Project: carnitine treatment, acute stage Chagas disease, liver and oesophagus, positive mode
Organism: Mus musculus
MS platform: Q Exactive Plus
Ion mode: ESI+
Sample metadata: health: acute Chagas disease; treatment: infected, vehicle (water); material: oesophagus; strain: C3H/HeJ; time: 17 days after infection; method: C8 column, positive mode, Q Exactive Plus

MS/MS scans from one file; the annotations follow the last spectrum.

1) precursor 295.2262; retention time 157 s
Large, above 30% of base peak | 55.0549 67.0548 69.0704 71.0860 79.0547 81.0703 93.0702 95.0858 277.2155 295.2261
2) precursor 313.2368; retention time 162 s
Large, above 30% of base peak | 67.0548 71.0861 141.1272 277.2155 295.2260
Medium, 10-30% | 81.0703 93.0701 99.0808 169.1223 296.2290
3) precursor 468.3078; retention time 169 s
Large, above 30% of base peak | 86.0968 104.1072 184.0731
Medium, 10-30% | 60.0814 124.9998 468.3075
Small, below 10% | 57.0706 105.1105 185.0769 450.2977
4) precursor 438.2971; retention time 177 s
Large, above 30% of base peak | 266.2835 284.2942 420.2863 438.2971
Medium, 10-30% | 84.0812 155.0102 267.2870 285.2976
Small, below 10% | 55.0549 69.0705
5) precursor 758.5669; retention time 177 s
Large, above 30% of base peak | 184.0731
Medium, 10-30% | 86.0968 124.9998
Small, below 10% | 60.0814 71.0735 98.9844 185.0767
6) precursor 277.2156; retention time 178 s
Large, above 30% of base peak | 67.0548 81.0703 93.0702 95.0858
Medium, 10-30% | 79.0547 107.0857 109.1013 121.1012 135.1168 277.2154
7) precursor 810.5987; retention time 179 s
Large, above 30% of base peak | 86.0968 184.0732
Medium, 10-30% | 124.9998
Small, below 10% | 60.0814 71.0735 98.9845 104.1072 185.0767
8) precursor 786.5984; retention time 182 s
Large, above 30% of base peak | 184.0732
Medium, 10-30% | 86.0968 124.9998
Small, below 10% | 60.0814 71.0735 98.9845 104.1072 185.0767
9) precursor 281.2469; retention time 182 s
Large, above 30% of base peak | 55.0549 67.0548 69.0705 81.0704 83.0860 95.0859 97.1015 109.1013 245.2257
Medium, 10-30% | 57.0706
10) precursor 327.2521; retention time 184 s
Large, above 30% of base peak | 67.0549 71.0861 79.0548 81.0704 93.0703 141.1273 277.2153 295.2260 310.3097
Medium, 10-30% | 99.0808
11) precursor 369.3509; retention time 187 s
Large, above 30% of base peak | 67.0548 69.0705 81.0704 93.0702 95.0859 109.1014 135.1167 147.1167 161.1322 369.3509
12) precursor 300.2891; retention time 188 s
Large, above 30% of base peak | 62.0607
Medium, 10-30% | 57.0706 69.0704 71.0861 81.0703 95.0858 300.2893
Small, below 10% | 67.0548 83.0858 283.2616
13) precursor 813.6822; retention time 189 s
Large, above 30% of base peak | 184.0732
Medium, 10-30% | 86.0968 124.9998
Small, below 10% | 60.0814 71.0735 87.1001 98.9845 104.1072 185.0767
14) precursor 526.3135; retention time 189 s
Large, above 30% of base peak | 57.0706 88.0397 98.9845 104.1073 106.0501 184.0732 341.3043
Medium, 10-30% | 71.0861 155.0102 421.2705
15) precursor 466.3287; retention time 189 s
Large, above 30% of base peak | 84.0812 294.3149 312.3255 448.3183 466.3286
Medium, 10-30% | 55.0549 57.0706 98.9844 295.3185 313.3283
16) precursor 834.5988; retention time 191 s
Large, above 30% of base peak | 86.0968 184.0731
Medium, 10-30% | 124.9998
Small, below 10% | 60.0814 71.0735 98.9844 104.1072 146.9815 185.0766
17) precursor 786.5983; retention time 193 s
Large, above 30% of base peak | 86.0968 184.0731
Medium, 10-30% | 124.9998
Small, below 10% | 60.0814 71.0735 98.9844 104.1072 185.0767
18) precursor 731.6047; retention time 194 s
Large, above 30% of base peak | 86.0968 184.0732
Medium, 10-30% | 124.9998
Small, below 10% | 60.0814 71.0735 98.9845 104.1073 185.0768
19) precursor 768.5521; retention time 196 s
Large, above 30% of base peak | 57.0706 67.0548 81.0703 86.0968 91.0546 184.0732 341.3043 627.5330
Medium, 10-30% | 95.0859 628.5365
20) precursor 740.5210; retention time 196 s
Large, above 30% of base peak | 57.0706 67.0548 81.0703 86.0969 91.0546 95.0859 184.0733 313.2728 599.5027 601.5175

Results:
1 (295.2262): Composition C18H31O3+; not identified further.
Peaks: 55.0549 = C4H7+; 67.0548 = C5H7+; 69.0704 = C5H9+; 71.0860 = C5H11+; 79.0547 = C6H7+; 81.0703 = C6H9+; 93.0702 = C7H9+; 95.0858 = C7H11+; 277.2155 = C18H29O2+; 295.2261 = C18H31O3+ precursor
2 (313.2368): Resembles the [M+H]+ spectrum of FA 18:2;O (m/z 297.2424); the precursor differs by +O. So [M+H]+ of C18H32O4. The scaffold is a hypothesis.
Peaks: 67.0548 = C5H7+; 71.0861 = C5H11+; 81.0703 = C6H9+; 93.0701 = C7H9+; 99.0808 = C6H11O+; 169.1223 = C10H17O2+; 277.2155 = C18H29O2+; 295.2260 = C18H31O3+
3 (468.3078): Level 3: LPC 14:0 | C22H46NO7P | [M+H]+.
Peaks: 57.0706 = C4H9+; 60.0814 = C3H10N+; 86.0968 = C5H12N+; 104.1072 = C5H14NO+; 124.9998 = C2H6O4P+; 184.0731 = C5H15NO4P+; 450.2977 = C22H45NO6P+; 468.3075 = C22H47NO7P+ precursor
4 (438.2971): Tentative: LPE O-16:1 (C21H44NO6P, [M+H]+). The chain is known only by its carbons and double bonds.
Peaks: 84.0812 = C5H10N+; 155.0102 = C3H8O5P+; 266.2835 = C18H36N+; 284.2942 = C18H38NO+; 420.2863 = C21H43NO5P+; 438.2971 = C21H45NO6P+ precursor
5 (758.5669): phosphatidylcholine; PC 34:2; C42H80NO8P; [M+H]+.
Peaks: 60.0814 = C3H10N+; 86.0968 = C5H12N+; 124.9998 = C2H6O4P+; 184.0731 = C5H15NO4P+
6 (277.2156): Composition C18H29O2+; not identified further. Likely class: Fatty Acyls.
Peaks: 67.0548 = C5H7+; 79.0547 = C6H7+; 81.0703 = C6H9+; 93.0702 = C7H9+; 95.0858 = C7H11+; 107.0857 = C8H11+; 109.1013 = C8H13+; 121.1012 = C9H13+; 135.1168 = C10H15+; 277.2154 = C18H29O2+ precursor
7 (810.5987): [M+H]+ of PC 38:4, C46H84NO8P (rule-based lipid annotation).
Peaks: 60.0814 = C3H10N+; 86.0968 = C5H12N+; 124.9998 = C2H6O4P+; 184.0732 = C5H15NO4P+
8 (786.5984): Level 3: PC 36:2 | C44H84NO8P | [M+H]+.
Peaks: 60.0814 = C3H10N+; 86.0968 = C5H12N+; 124.9998 = C2H6O4P+; 184.0732 = C5H15NO4P+
9 (281.2469): C18H32O2, seen as [M+H]+: FA 18:2. Belongs to fatty acid.
Peaks: 55.0549 = C4H7+; 57.0706 = C4H9+; 67.0548 = C5H7+; 69.0705 = C5H9+; 81.0704 = C6H9+; 83.0860 = C6H11+; 95.0859 = C7H11+; 97.1015 = C7H13+; 109.1013 = C8H13+; 245.2257 = C18H29+
10 (327.2521): Ion C19H35O4+, likely [M+H]+ of C19H34O4; structure open. Likely class: Fatty Acyls.
Possible structures for C19H34O4 [M+H]+ (probability): CCCCCC(=O)CCCC(=O)CCCCCCCC(=O)OC (in silico): 12%; none of these: 88%
Peaks: 67.0549 = C5H7+; 71.0861 = C5H11+; 79.0548 = C6H7+; 81.0704 = C6H9+; 93.0703 = C7H9+; 99.0808 = C6H11O+; 141.1273 = C9H17O+; 295.2260 = C18H31O3+
11 (369.3509): Composition C27H45+; not identified further. Likely class: Steroids and steroid derivatives.
Peaks: 67.0548 = C5H7+; 69.0705 = C5H9+; 81.0704 = C6H9+; 93.0702 = C7H9+; 95.0859 = C7H11+; 109.1014 = C8H13+; 135.1167 = C10H15+; 147.1167 = C11H15+; 161.1322 = C12H17+; 369.3509 = C27H45+ precursor
12 (300.2891): Palmitoylethanolamide, C18H37NO2, [M+H]+, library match (level 2). SMILES CCCCCCCCCCCCCCCC(=O)NCCO The spectrum does not place double bonds or branches.
Peaks: 57.0706 = C4H9+; 62.0607 = C2H8NO+; 67.0548 = C5H7+; 69.0704 = C5H9+; 71.0861 = C5H11+; 81.0703 = C6H9+; 83.0858 = C6H11+; 95.0858 = C7H11+; 300.2893 = C18H38NO2+ precursor
13 (813.6822): [M+H]+ of SM 42:2;O2, C47H93N2O6P (rule-based lipid annotation).
Peaks: 60.0814 = C3H10N+; 86.0968 = C5H12N+; 124.9998 = C2H6O4P+; 184.0732 = C5H15NO4P+
14 (526.3135): Lipid LPS 18:0 (C24H48NO9P, [M+H]+); chains and positions are not fixed.
Peaks: 57.0706 = C4H9+; 71.0861 = C5H11+; 88.0397 = C3H6NO2+; 98.9845 = H4O4P+; 104.1073 = C5H14NO+; 106.0501 = C3H8NO3+; 155.0102 = C3H8O5P+; 184.0732 = C5H15NO4P+; 341.3043 = C21H41O3+; 421.2705 = C21H42O6P+
15 (466.3287): Ion C23H49NO6P+, likely [M+H]+ of C23H48NO6P; structure open. Likely class: Glycerophospholipids.
Peaks: 55.0549 = C4H7+; 57.0706 = C4H9+; 84.0812 = C5H10N+; 98.9844 = H4O4P+; 294.3149 = C20H40N+; 312.3255 = C20H42NO+; 448.3183 = C23H47NO5P+; 466.3286 = C23H49NO6P+ precursor
16 (834.5988): Lipid PC 40:6 (C48H84NO8P, [M+H]+); chains and positions are not fixed.
Peaks: 60.0814 = C3H10N+; 86.0968 = C5H12N+; 124.9998 = C2H6O4P+; 184.0731 = C5H15NO4P+
17 (786.5983): Fragments are those of a phosphatidylcholine. Mass fits PC 36:2, C44H84NO8P, as [M+H]+.
Peaks: 60.0814 = C3H10N+; 86.0968 = C5H12N+; 124.9998 = C2H6O4P+; 184.0731 = C5H15NO4P+
18 (731.6047): [M+H]+ of SM 36:1;O2, C41H83N2O6P (rule-based lipid annotation).
Peaks: 60.0814 = C3H10N+; 86.0968 = C5H12N+; 124.9998 = C2H6O4P+; 184.0732 = C5H15NO4P+
19 (768.5521): Composition C43H79NO8P+; not identified further. Likely class: Glycerophospholipids.
Peaks: 57.0706 = C4H9+; 67.0548 = C5H7+; 81.0703 = C6H9+; 86.0968 = C5H12N+; 91.0546 = C7H7+; 95.0859 = C7H11+; 184.0732 = C5H15NO4P+; 341.3043 = C21H41O3+; 627.5330 = C41H71O4+
20 (740.5210): Composition C41H75NO8P+; not identified further. Likely class: Glycerophospholipids.
Peaks: 57.0706 = C4H9+; 67.0548 = C5H7+; 81.0703 = C6H9+; 86.0969 = C5H12N+; 91.0546 = C7H7+; 95.0859 = C7H11+; 184.0733 = C5H15NO4P+; 313.2728 = C19H37O3+; 599.5027 = C39H67O4+; 601.5175 = C39H69O4+
